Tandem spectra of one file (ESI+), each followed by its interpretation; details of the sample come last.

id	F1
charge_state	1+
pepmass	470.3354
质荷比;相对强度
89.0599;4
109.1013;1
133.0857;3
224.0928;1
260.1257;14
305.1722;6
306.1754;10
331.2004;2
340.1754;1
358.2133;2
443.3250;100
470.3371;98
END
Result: No annotation. RT = 646 s

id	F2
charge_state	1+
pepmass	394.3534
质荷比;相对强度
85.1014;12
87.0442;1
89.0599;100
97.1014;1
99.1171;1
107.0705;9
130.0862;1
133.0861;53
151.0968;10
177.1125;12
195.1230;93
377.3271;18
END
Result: Likely formula C21H44O5 ([M+NH4]+, ion C21H48NO5+). RT = 663 s.
Annotated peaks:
- 85.1014 = C6H13+
- 107.0705 = C4H11O3+
- 151.0968 = C6H15O4+
- 195.1230 = C8H19O5+
- 377.3271 = C21H45O5+ (loss of NH3)
Ranked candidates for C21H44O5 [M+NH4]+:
- 2-[2-[2-(2-tridecoxyethoxy)ethoxy]ethoxy]ethanol, CCCCCCCCCCCCCOCCOCCOCCOCCO (13%)
- 2-[2-[2-(2-tridecan-7-yloxyethoxy)ethoxy]ethoxy]ethanol, CCCCCCC(CCCCCC)OCCOCCOCCOCCO (6%)
- CCCCCCCCCCCC(C)OCCOCCOCCOCCO (in silico) (4%)
- not listed (77%)

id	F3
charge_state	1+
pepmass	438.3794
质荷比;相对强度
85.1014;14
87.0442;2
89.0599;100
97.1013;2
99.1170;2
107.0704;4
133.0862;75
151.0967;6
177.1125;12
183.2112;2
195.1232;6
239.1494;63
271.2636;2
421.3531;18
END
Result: Likely formula C23H48O6 ([M+NH4]+, ion C23H52NO6+). RT = 664 s.
Annotated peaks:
- 85.1014 = C6H13+
- 151.0967 = C6H15O4+
- 195.1232 = C8H19O5+
- 239.1494 = C10H23O6+
- 421.3531 = C23H49O6+ (loss of NH3)
Ranked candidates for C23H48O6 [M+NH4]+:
- 2-[2-[2-[2-(2-tridecoxyethoxy)ethoxy]ethoxy]ethoxy]ethanol, CCCCCCCCCCCCCOCCOCCOCCOCCOCCO (30%)
- not listed (70%)

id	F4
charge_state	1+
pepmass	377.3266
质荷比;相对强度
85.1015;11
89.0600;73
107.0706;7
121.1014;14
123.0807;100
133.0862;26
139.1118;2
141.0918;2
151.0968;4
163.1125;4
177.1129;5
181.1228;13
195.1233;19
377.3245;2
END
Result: Ion formula C21H45O5+; adduct and structure open. RT = 668 s.
Annotated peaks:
- 85.1015 = C6H13+
- 107.0706 = C4H11O3+
- 121.1014 = C9H13+
- 123.0807 = C8H11O+
- 151.0968 = C6H15O4+
- 181.1228 = C11H17O2+
- 195.1233 = C8H19O5+
- 377.3245 = C21H45O5+ precursor

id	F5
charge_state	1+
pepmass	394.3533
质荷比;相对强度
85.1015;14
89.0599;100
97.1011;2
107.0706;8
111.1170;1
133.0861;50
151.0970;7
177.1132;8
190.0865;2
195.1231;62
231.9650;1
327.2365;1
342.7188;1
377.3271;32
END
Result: Likely formula C21H44O5 ([M+NH4]+, ion C21H48NO5+). Class: Organooxygen compounds. RT = 669 s.
Annotated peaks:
- 85.1015 = C6H13+
- 107.0706 = C4H11O3+
- 151.0970 = C6H15O4+
- 195.1231 = C8H19O5+
- 377.3271 = C21H45O5+ (loss of NH3)
Ranked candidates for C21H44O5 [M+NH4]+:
- 2-[2-[2-(2-tridecoxyethoxy)ethoxy]ethoxy]ethanol, CCCCCCCCCCCCCOCCOCCOCCOCCO (13%)
- 2-[2-[2-(2-tridecan-7-yloxyethoxy)ethoxy]ethoxy]ethanol, CCCCCCC(CCCCCC)OCCOCCOCCOCCO (6%)
- CCCCCCCCCCCC(C)OCCOCCOCCOCCO (in silico) (4%)
- not listed (77%)

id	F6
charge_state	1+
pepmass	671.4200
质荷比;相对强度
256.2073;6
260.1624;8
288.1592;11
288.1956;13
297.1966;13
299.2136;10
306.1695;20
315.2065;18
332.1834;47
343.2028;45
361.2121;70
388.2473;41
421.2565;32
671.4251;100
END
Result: No confident match or formula. RT = 671 s

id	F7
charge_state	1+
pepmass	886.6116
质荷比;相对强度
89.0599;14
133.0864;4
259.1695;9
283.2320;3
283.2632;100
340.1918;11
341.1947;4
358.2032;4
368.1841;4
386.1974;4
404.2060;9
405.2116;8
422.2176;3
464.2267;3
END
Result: No confident match or formula. RT = 679 s

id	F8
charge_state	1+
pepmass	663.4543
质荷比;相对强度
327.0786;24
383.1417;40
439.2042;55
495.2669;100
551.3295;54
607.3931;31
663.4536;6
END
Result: [M+H]+, C42H63O4P, CC(C)(C)c1ccc(OP(=O)(Oc2ccc(C(C)(C)C)cc2C(C)(C)C)Oc2ccc(C(C)(C)C)cc2C(C)(C)C)c(C(C)(C)C)c1, Tris(2,4-di-tert-butylphenyl)phosphate [level 2]. RT = 687 s.
Annotated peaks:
- 383.1417 = C22H24O4P+
- 439.2042 = C26H32O4P+
- 495.2669 = C30H40O4P+
- 551.3295 = C34H48O4P+
- 607.3931 = C38H56O4P+ (loss of C4H8)
- 663.4536 = C42H64O4P+ precursor

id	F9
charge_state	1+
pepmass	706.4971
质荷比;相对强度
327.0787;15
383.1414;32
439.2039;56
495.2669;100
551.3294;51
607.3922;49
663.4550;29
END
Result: No annotation. RT = 695 s

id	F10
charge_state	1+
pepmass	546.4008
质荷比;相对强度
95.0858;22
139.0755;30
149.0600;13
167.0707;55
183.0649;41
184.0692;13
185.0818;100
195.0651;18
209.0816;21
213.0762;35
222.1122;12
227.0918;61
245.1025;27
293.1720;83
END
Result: Likely formula C29H52O8 ([M+NH4]+, ion C29H56NO8+). RT = 695 s.
Annotated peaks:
- 95.0858 = C7H11+
- 139.0755 = C8H11O2+
- 149.0600 = C9H9O2+
- 167.0707 = C9H11O3+
- 183.0649 = C9H11O4+
- 185.0818 = C9H13O4+
- 195.0651 = C10H11O4+
- 209.0816 = C11H13O4+
- 213.0762 = C10H13O5+
- 222.1122 = C12H16NO3+
- 227.0918 = C11H15O5+
- 245.1025 = C11H17O6+

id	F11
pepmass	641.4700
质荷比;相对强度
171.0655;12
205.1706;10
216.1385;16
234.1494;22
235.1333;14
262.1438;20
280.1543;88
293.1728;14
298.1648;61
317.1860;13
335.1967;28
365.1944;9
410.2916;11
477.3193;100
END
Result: Unknown. RT = 699 s

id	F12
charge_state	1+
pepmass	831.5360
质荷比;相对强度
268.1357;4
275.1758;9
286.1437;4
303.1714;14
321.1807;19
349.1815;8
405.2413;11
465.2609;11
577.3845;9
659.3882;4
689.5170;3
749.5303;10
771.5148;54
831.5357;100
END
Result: Unknown. RT = 703 s

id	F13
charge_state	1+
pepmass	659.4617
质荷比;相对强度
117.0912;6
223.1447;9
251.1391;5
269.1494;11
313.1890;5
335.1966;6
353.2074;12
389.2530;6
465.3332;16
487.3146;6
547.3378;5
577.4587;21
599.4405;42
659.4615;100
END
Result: Likely formula C36H64N2O7 ([M+Na]+, ion C36H64N2NaO7+). RT = 713 s.
Annotated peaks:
- 117.0912 = C6H13O2+
- 223.1447 = C12H19N2O2+
- 251.1391 = C13H19N2O3+
- 269.1494 = C13H21N2O4+
- 313.1890 = C17H26N2NaO2+
- 335.1966 = C18H27N2O4+
- 353.2074 = C18H29N2O5+
- 487.3146 = C26H44N2NaO5+
- 547.3378 = C28H48N2NaO7+
- 577.4587 = C34H61N2O5+ (loss of C2H3NaO2)
- 599.4405 = C34H60N2NaO5+ (loss of C2H4O2)
- 659.4615 = C36H64N2NaO7+ precursor

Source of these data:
Source: Pseudo-nitzschia multiseries
Mass spectrometer: Q-Exactive
Study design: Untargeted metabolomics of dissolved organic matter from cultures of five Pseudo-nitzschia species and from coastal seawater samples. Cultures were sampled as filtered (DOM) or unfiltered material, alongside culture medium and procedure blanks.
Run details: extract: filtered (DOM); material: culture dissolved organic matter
Dataset: Pseudonitzschia Metabolomes
